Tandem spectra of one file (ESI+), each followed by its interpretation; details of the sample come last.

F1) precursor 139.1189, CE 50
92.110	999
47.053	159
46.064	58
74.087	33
No confident match or formula. Retention time: 5.1 min.

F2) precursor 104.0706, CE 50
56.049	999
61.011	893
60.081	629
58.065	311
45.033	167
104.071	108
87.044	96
Ion C4H10NO2+, likely [M+H]+ of C4H9NO2; structure open. Retention time: 5.1 min.
Peak assignments: 104.071: C4H10NO2+ (precursor); 87.044: C4H7O2+ (loss of NH3); 60.081: C3H10N+ (loss of CO2); 58.065: C3H8N+ (loss of CH2O2); 56.049: C3H6N+ (loss of CH4O2); 45.033: C2H5O+ (loss of C2H5NO)

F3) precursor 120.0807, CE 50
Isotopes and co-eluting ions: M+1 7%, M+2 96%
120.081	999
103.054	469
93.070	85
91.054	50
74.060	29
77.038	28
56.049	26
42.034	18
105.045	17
Composition C8H10N+; not identified further. Possibly formed in the source. Retention time: 5.1 min.
Peak assignments: 120.081: C8H10N+ (precursor); 103.054: C8H7+ (loss of NH3); 93.070: C7H9+ (loss of HCN); 91.054: C7H7+ (loss of CH3N); 77.038: C6H5+ (loss of C2H5N); 56.049: C3H6N+ (loss of C5H4)

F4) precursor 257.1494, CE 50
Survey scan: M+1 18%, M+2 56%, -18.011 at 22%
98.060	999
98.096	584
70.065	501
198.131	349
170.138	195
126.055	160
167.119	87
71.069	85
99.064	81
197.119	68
Composition C12H21N2O4+; not identified further. Class: Carboxylic acids and derivatives. Retention time: 5.1 min.
Peak assignments: 167.119: C9H15N2O+ (loss of C3H6O3); 126.055: C6H8NO2+; 98.096: C6H12N+; 98.060: C5H8NO+; 70.065: C4H8N+
Chance of each structure for C12H20N2O4 [M+H]+: CCC(C)C(NC(=O)C1CCCN1C=O)C(=O)O (in silico): 6%; CC(C)CC(NC(=O)C1CCCN1C=O)C(=O)O (in silico): 4%; something else: 90%

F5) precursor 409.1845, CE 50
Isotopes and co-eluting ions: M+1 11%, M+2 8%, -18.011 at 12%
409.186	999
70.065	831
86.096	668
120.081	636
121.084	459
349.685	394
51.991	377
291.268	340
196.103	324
Ion C17H30KN4O5+, likely [M+K]+ of C17H30N4O5; structure open. Class: Polypeptides. This ion alone may not settle the call. Retention time: 5.1 min.
Peak assignments: 409.186: C17H30KN4O5+ (precursor); 120.081: C8H10N+; 86.096: C5H12N+; 70.065: C4H8N+

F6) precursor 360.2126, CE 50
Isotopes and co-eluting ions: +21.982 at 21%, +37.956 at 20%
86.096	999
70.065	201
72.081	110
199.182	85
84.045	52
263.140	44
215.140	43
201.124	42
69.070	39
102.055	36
Level 3: related to the [M+H]+ ion of Leu-Glu, CC(C)CC(N)C(=O)NC(CCC(=O)O)C(=O)O, with +C5H9NO (+99.0684 Da). Formula C16H29N3O6, [M+H]+. The formula is firmer than the structure. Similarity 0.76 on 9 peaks. Retention time: 5.0 min.
Peak assignments: 215.140: C10H19N2O3+; 102.055: C4H8NO2+; 86.096: C5H12N+; 84.045: C4H6NO+; 72.081: C4H10N+; 70.065: C4H8N+; 69.070: C5H9+

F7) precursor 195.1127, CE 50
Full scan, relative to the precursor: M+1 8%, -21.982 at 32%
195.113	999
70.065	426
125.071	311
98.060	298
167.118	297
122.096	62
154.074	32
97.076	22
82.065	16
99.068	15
Composition C10H15N2O2+; not identified further. Class: Carboxylic acids and derivatives. Retention time: 5.1 min.
Peak assignments: 195.113: C10H15N2O2+ (precursor); 167.118: C9H15N2O+ (loss of CO); 125.071: C6H9N2O+ (loss of C4H6O); 122.096: C8H12N+ (loss of C2H3NO2); 98.060: C5H8NO+ (loss of C5H7NO); 97.076: C5H9N2+ (loss of C5H6O2); 70.065: C4H8N+

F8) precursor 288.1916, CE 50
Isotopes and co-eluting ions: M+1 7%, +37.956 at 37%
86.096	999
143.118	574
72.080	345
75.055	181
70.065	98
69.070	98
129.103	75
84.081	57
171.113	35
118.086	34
Ion C13H26N3O4+, likely [M+H]+ of C13H25N3O4; structure open. Retention time: 5.0 min.
Peak assignments: 143.118: C7H15N2O+; 129.103: C6H13N2O+; 86.096: C5H12N+; 84.081: C5H10N+; 75.055: C2H7N2O+; 72.080: C4H10N+; 70.065: C4H8N+; 69.070: C5H9+
Chance of each structure for C13H25N3O4 [M+H]+: Gly-Ile-Val, CCC(C)C(NC(=O)CN)C(=O)NC(C(=O)O)C(C)C: 23%; Gly-Leu-Val, CC(C)CC(NC(=O)CN)C(=O)NC(C(=O)O)C(C)C: 7%; something else: 70%

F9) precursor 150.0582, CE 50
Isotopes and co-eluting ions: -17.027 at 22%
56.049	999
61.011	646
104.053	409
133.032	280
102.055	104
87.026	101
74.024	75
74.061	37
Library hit: Methionine; C5H11NO2S; [M+H]+; O=C(O)C(N)CCSC. (Organic acids and derivatives > Carboxylic acids and derivatives). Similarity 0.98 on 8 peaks. Retention time: 5.1 min.
Peak assignments: 133.032: C5H9O2S+ (loss of NH3); 104.053: C4H10NS+ (loss of CH2O2); 102.055: C4H8NO2+ (loss of CH4S); 87.026: C4H7S+ (loss of CH5NO2); 74.061: C3H8NO+ (loss of C2H4OS); 74.024: C2H4NO2+ (loss of C3H8S); 61.011: C2H5S+ (loss of C3H7NO2); 56.049: C3H6N+ (loss of C2H6O2S)

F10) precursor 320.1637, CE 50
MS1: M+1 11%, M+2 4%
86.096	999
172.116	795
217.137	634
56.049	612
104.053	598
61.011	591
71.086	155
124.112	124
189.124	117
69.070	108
Ion C13H26N3O4S+, likely [M+H]+ of C13H25N3O4S; structure open. Class: Carboxylic acids and derivatives. Retention time: 5.1 min.
Peak assignments: 217.137: C10H21N2OS+; 189.124: C8H17N2O3+; 172.116: C9H18NS+; 124.112: C8H14N+; 104.053: C4H10NS+; 86.096: C5H12N+; 71.086: C5H11+; 69.070: C5H9+; 61.011: C2H5S+; 56.049: C3H6N+
Chance of each structure for C13H25N3O4S [M+H]+: Met-Ile-Gly, CCC(C)C(NC(=O)C(N)CCSC)C(=O)NCC(=O)O: 35%; Met-Leu-Gly, CSCCC(N)C(=O)NC(CC(C)C)C(=O)NCC(=O)O: 8%; something else: 57%

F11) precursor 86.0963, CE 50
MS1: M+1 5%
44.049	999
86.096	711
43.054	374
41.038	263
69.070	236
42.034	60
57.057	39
Composition C5H12N+; not identified further. Possibly formed in the source. Retention time: 5.1 min.
Peak assignments: 86.096: C5H12N+ (precursor); 69.070: C5H9+ (loss of NH3); 44.049: C2H6N+ (loss of C3H6); 43.054: C3H7+ (loss of C2H5N); 42.034: C2H4N+ (loss of C3H8); 41.038: C3H5+ (loss of C2H7N)

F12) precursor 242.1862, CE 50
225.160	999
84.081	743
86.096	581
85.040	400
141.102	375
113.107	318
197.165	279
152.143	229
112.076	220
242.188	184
Ion C12H24N3O2+, likely [M+H]+ of C12H23N3O2; structure open. Retention time: 5.1 min.
Peak assignments: 242.188: C12H24N3O2+ (precursor); 225.160: C12H21N2O2+ (loss of NH3); 197.165: C11H21N2O+ (loss of CH3NO); 152.143: C10H18N+ (loss of C2H6N2O2); 141.102: C7H13N2O+; 113.107: C6H13N2+; 112.076: C6H10NO+; 86.096: C5H12N+; 85.040: C3H5N2O+; 84.081: C5H10N+
Chance of each structure for C12H23N3O2 [M+H]+: 3-(4-aminobutyl)-6-(2-methylpropyl)piperazine-2,5-dione, CC(C)CC1NC(=O)C(CCCCN)NC1=O: 23%; 3-(4-aminobutyl)-6-[(2S)-butan-2-yl]piperazine-2,5-dione, CCC(C)C1NC(=O)C(CCCCN)NC1=O (in silico): 10%; something else: 67%

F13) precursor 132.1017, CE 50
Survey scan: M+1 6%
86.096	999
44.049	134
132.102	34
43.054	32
Tentative: Leucine (C6H13NO2, [M+H]+), CC(C)CC(N)C(=O)O, or a close isomer. The spectrum does not separate it from Norleucine (CCCCC(N)C(=O)O). (Organic acids and derivatives / Carboxylic acids and derivatives). Retention time: 5.1 min.
Peak assignments: 132.102: C6H14NO2+ (precursor); 86.096: C5H12N+ (loss of CH2O2); 44.049: C2H6N+ (loss of C4H8O2); 43.054: C3H7+ (loss of C3H7NO2)

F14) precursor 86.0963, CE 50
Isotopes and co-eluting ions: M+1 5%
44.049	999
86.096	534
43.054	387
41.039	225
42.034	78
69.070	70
Composition C5H12N+; not identified further. Possibly formed in the source. Retention time: 5.1 min.
Peak assignments: 86.096: C5H12N+ (precursor); 69.070: C5H9+ (loss of NH3); 44.049: C2H6N+ (loss of C3H6); 43.054: C3H7+ (loss of C2H5N); 42.034: C2H4N+ (loss of C3H8); 41.039: C3H5+ (loss of C2H7N)

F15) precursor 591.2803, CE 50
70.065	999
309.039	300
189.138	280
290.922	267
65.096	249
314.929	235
Unknown. Retention time: 5.1 min.

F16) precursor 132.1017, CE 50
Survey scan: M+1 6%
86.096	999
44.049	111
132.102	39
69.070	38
[M+H]+ of C6H13NO2. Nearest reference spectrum Leucine, CC(C)CC(N)C(=O)O; the fit is partial, so an isomer is as likely. Could also be Norleucine (CCCCC(N)C(=O)O). Belongs to Organic acids and derivatives > Carboxylic acids and derivatives. Retention time: 5.1 min.
Peak assignments: 132.102: C6H14NO2+ (precursor); 86.096: C5H12N+ (loss of CH2O2); 69.070: C5H9+ (loss of CH5NO2); 44.049: C2H6N+ (loss of C4H8O2)

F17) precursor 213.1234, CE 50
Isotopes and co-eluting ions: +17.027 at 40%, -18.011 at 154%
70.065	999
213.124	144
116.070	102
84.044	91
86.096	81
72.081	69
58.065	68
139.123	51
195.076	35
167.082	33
Composition C10H17N2O3+; not identified further. Class: Carboxylic acids and derivatives. Possibly formed in the source. Retention time: 5.1 min.
Peak assignments: 213.124: C10H17N2O3+ (precursor); 139.123: C8H15N2+ (loss of C2H2O3); 116.070: C5H10NO2+ (loss of C5H7NO); 86.096: C5H12N+; 84.044: C4H6NO+; 72.081: C4H10N+; 70.065: C4H8N+; 58.065: C3H8N+

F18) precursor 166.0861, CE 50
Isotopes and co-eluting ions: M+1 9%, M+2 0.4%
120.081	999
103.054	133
Putatively Phenylalanine (C9H11NO2, [M+H]+): NC(Cc1ccccc1)C(=O)O. Retention time: 5.1 min.
Peak assignments: 120.081: C8H10N+ (loss of CH2O2); 103.054: C8H7+ (loss of CH5NO2)

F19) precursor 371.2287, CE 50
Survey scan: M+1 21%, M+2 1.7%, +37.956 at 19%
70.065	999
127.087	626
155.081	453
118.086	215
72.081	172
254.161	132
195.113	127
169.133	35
Ion C17H31N4O5+, likely [M+H]+ of C17H30N4O5; structure open. Class: Polypeptides. Retention time: 5.1 min.
Peak assignments: 254.161: C13H22N2O3+•; 195.113: C10H15N2O2+; 155.081: C7H11N2O2+; 127.087: C6H11N2O+; 118.086: C5H12NO2+; 72.081: C4H10N+; 70.065: C4H8N+
Chance of each structure for C17H30N4O5 [M+H]+: CC(C)C(NC(=O)C(NC(=O)C1CCCN1C(=O)CN)C(C)C)C(=O)O (in silico): 22%; something else: 78%

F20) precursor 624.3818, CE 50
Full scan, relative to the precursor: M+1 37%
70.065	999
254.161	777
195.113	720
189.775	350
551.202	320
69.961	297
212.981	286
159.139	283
Not annotated. Retention time: 5.1 min.

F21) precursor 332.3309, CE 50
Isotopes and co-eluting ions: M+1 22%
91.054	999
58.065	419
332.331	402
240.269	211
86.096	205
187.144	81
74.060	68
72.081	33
[M]+ of C23H42N: Benzyl-dimethyl-tetradecylammonium, CCCCCCCCCCCCCC[N+](C)(C)Cc1ccccc1, or an isomer much like it. Class: Benzene and substituted derivatives. Retention time: 5.1 min.
Peak assignments: 332.331: C23H42N+ (precursor); 240.269: C16H34N+ (loss of C7H8); 91.054: C7H7+; 86.096: C5H12N+; 58.065: C3H8N+
Chance of each structure for C23H42N [M]+: Benzyl-dimethyl-tetradecylammonium, CCCCCCCCCCCCCC[N+](C)(C)Cc1ccccc1: 93%; something else: 7%

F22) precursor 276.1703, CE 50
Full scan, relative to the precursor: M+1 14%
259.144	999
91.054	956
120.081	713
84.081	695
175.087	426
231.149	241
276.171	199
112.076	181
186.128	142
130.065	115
Ion C15H22N3O2+, likely [M+H]+ of C15H21N3O2; structure open. Class: Carboxylic acids and derivatives. Retention time: 5.1 min.
Peak assignments: 276.171: C15H22N3O2+ (precursor); 259.144: C15H19N2O2+ (loss of NH3); 231.149: C14H19N2O+ (loss of CH3NO); 186.128: C13H16N+ (loss of C2H6N2O2); 175.087: C10H11N2O+; 130.065: C9H8N+; 120.081: C8H10N+; 112.076: C6H10NO+; 91.054: C7H7+; 84.081: C5H10N+
Chance of each structure for C15H21N3O2 [M+H]+: 3-(4-aminobutyl)-6-benzylpiperazine-2,5-dione, NCCCCC1NC(=O)C(Cc2ccccc2)NC1=O: 17%; CC(C)(N)CC1NC(=O)C(Cc2ccccc2)NC1=O (in silico): 5%; something else: 78%

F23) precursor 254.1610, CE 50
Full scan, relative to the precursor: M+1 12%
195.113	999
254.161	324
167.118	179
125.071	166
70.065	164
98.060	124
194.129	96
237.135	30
Composition C11H20N5O2+; not identified further. Retention time: 5.1 min.
Peak assignments: 254.161: C11H20N5O2+ (precursor); 195.113: C10H15N2O2+ (loss of CH5N3); 194.129: C10H16N3O+ (loss of CH4N2O); 167.118: C9H15N2O+ (loss of C2H5N3O); 125.071: C6H9N2O+; 98.060: C5H8NO+; 70.065: C4H8N+

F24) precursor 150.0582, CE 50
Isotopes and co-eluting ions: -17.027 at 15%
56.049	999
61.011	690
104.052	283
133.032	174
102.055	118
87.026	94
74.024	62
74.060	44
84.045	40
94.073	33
Level 2: Methionine | C5H11NO2S | [M+H]+ | CSCCC(N)C(=O)O. Belongs to Organic acids and derivatives / Carboxylic acids and derivatives. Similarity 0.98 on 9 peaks. Retention time: 5.1 min.
Peak assignments: 133.032: C5H9O2S+ (loss of NH3); 104.052: C4H10NS+ (loss of CH2O2); 102.055: C4H8NO2+ (loss of CH4S); 87.026: C4H7S+ (loss of CH5NO2); 84.045: C4H6NO+ (loss of CH6OS); 74.060: C3H8NO+ (loss of C2H4OS); 74.024: C2H4NO2+ (loss of C3H8S); 61.011: C2H5S+ (loss of C3H7NO2); 56.049: C3H6N+ (loss of C2H6O2S)

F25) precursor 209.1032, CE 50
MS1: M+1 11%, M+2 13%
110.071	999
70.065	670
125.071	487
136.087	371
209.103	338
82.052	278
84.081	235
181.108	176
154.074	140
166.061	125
Composition C9H13N4O2+; not identified further. Retention time: 5.1 min.
Peak assignments: 209.103: C9H13N4O2+ (precursor); 181.108: C8H13N4O+ (loss of CO); 166.061: C7H8N3O2+ (loss of C2H5N); 154.074: C7H10N2O2+•; 136.087: C7H10N3+ (loss of C2H3NO2); 125.071: C6H9N2O+ (loss of C3H4N2O); 110.071: C5H8N3+ (loss of C4H5NO2); 84.081: C5H10N+; 70.065: C4H8N+

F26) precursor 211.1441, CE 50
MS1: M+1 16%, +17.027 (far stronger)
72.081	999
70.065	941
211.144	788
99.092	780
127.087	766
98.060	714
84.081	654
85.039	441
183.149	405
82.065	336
Ion C11H19N2O2+, likely [M+H]+ of C11H18N2O2; structure open. Class: Carboxylic acids and derivatives. Retention time: 5.1 min.
Peak assignments: 211.144: C11H19N2O2+ (precursor); 183.149: C10H19N2O+ (loss of CO); 127.087: C6H11N2O+ (loss of C5H8O); 99.092: C5H11N2+; 98.060: C5H8NO+; 85.039: C3H5N2O+; 84.081: C5H10N+; 82.065: C5H8N+; 72.081: C4H10N+; 70.065: C4H8N+

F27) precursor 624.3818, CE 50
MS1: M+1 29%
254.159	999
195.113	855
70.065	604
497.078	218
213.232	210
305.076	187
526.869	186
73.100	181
No confident match or formula. Retention time: 5.0 min.

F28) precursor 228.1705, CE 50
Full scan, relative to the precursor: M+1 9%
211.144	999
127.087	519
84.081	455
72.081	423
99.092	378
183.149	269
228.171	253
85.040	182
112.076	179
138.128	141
Composition C11H22N3O2+; not identified further. Class: Carboxylic acids and derivatives. Retention time: 5.1 min.
Peak assignments: 228.171: C11H22N3O2+ (precursor); 211.144: C11H19N2O2+ (loss of NH3); 183.149: C10H19N2O+ (loss of CH3NO); 138.128: C9H16N+ (loss of C2H6N2O2); 127.087: C6H11N2O+; 112.076: C6H10NO+; 99.092: C5H11N2+; 85.040: C3H5N2O+; 84.081: C5H10N+; 72.081: C4H10N+
Chance of each structure for C11H21N3O2 [M+H]+: 3-(4-aminobutyl)-6-propan-2-ylpiperazine-2,5-dione, CC(C)C1NC(=O)C(CCCCN)NC1=O (in silico): 10%; something else: 90%

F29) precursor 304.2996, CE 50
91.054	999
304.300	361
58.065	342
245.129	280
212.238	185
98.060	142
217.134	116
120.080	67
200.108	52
[M]+ of C21H38N: Benzododecinium, CCCCCCCCCCCC[N+](C)(C)Cc1ccccc1, or an isomer much like it. Class: Benzene and substituted derivatives. Retention time: 5.1 min.
Peak assignments: 304.300: C21H38N+ (precursor); 212.238: C14H30N+ (loss of C7H8); 120.080: C8H10N+; 91.054: C7H7+; 58.065: C3H8N+
Chance of each structure for C21H38N [M]+: Benzododecinium, CCCCCCCCCCCC[N+](C)(C)Cc1ccccc1: 98%; something else: 2%

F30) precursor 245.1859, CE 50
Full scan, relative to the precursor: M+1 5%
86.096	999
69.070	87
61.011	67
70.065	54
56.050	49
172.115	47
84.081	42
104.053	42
Ion C12H25N2O3+, likely [M+H]+ of C12H24N2O3; structure open. Class: Carboxylic acids and derivatives. Retention time: 5.1 min.
Peak assignments: 86.096: C5H12N+; 84.081: C5H10N+; 70.065: C4H8N+; 69.070: C5H9+; 56.050: C3H6N+

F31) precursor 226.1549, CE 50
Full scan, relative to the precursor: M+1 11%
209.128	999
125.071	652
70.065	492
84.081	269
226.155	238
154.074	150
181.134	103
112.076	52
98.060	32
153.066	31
Ion C11H20N3O2+, likely [M+H]+ of C11H19N3O2; structure open. Retention time: 5.1 min.
Peak assignments: 226.155: C11H20N3O2+ (precursor); 209.128: C11H17N2O2+ (loss of NH3); 181.134: C10H17N2O+ (loss of CH3NO); 154.074: C7H10N2O2+•; 125.071: C6H9N2O+; 112.076: C6H10NO+; 84.081: C5H10N+; 70.065: C4H8N+
Chance of each structure for C11H19N3O2 [M+H]+: NCCCCC1NC(=O)C2CCCN2C1=O: 30%; something else: 70%

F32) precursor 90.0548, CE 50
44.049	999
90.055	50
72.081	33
Composition C3H8NO2+; not identified further. Class: Carboxylic acids and derivatives. Possibly formed in the source. Retention time: 5.1 min.
Peak assignments: 90.055: C3H8NO2+ (precursor); 44.049: C2H6N+ (loss of CH2O2)

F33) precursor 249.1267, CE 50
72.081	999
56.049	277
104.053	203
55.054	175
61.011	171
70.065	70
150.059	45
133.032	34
C10H20N2O3S, [M+H]+: CSCCC(NC(=O)C(N)C(C)C)C(=O)O or an isomer (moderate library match). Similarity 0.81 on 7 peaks. Retention time: 5.1 min.
Peak assignments: 150.059: C5H12NO2S+ (loss of C5H9NO); 133.032: C5H9O2S+; 104.053: C4H10NS+; 72.081: C4H10N+; 70.065: C4H8N+; 56.049: C3H6N+; 55.054: C4H7+

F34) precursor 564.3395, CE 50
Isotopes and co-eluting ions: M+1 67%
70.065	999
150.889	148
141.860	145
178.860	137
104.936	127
Unknown. Retention time: 5.1 min.

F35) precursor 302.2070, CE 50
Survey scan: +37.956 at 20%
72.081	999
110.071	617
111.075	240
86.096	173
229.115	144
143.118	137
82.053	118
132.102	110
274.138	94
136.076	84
Ion C14H28N3O4+, likely [M+H]+ of C14H27N3O4; structure open. Class: Polypeptides. Retention time: 5.1 min.
Peak assignments: 143.118: C7H15N2O+; 136.076: C8H10NO+; 132.102: C6H14NO2+; 110.071: C5H8N3+; 86.096: C5H12N+; 72.081: C4H10N+
Chance of each structure for C14H27N3O4 [M+H]+: Val-Ala-Ile, CCC(C)C(NC(=O)C(C)NC(=O)C(N)C(C)C)C(=O)O: 22%; Val-Ala-Leu, CC(C)CC(NC(=O)C(C)NC(=O)C(N)C(C)C)C(=O)O: 11%; something else: 67%

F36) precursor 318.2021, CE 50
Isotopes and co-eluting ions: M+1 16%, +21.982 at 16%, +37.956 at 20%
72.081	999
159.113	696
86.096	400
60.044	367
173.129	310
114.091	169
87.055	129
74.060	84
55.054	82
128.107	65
Ion C14H28N3O5+, likely [M+H]+ of C14H27N3O5; structure open. Class: Carboxylic acids and derivatives. Retention time: 5.1 min.
Peak assignments: 173.129: C8H17N2O2+; 159.113: C7H15N2O2+; 128.107: C7H14NO+; 114.091: C6H12NO+; 87.055: C3H7N2O+; 86.096: C5H12N+; 74.060: C3H8NO+; 72.081: C4H10N+; 60.044: C2H6NO+; 55.054: C4H7+
Chance of each structure for C14H27N3O5 [M+H]+: Ser-Val-Leu, CC(C)CC(NC(=O)C(NC(=O)C(N)CO)C(C)C)C(=O)O: 12%; Ser-Leu-Val, CC(C)CC(NC(=O)C(N)CO)C(=O)NC(C(=O)O)C(C)C: 6%; Ser-Val-Ile, CCC(C)C(NC(=O)C(NC(=O)C(N)CO)C(C)C)C(=O)O: 4%; something else: 78%

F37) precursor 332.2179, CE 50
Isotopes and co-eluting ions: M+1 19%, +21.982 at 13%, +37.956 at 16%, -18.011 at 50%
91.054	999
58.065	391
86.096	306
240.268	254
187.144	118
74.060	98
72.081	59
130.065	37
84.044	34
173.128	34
Ion C15H30N3O5+, likely [M+H]+ of C15H29N3O5; structure open. Retention time: 5.1 min.
Peak assignments: 187.144: C9H19N2O2+; 91.054: C7H7+; 86.096: C5H12N+; 74.060: C3H8NO+; 72.081: C4H10N+; 58.065: C3H8N+
Chance of each structure for C15H29N3O5 [M+H]+: Ile-Thr-Val, CCC(C)C(N)C(=O)NC(C(=O)NC(C(=O)O)C(C)C)C(C)O: 50%; Leu-Thr-Val, CC(C)CC(N)C(=O)NC(C(=O)NC(C(=O)O)C(C)C)C(C)O: 8%; something else: 42%

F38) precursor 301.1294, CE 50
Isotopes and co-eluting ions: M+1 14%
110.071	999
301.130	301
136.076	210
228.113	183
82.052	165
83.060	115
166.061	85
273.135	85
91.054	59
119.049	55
Ion C15H17N4O3+, likely [M+H]+ of C15H16N4O3; structure open. Retention time: 5.1 min.
Peak assignments: 301.130: C15H17N4O3+ (precursor); 273.135: C14H17N4O2+ (loss of CO); 228.113: C13H14N3O+ (loss of C2H3NO2); 166.061: C7H8N3O2+; 136.076: C8H10NO+; 119.049: C8H7O+; 110.071: C5H8N3+; 91.054: C7H7+; 83.060: C4H7N2+
Chance of each structure: O=C1NC(Cc2cnc[nH]2)C(=O)NC1Cc1ccc(O)cc1 as [M+H]+ (in silico): 19%; YH dipeptide, NC(Cc1ccc(O)cc1)C(=O)NC(Cc1cnc[nH]1)C(=O)O as [M+H-H2O]+: 5%; something else: 76%

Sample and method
Organism: Escherichia coli
MS platform: Thermo Orbitrap Exploris 240
Time: 2 h
Dose: 4x MIC
Material: culture supernatant
Strain: clinical isolate
Title: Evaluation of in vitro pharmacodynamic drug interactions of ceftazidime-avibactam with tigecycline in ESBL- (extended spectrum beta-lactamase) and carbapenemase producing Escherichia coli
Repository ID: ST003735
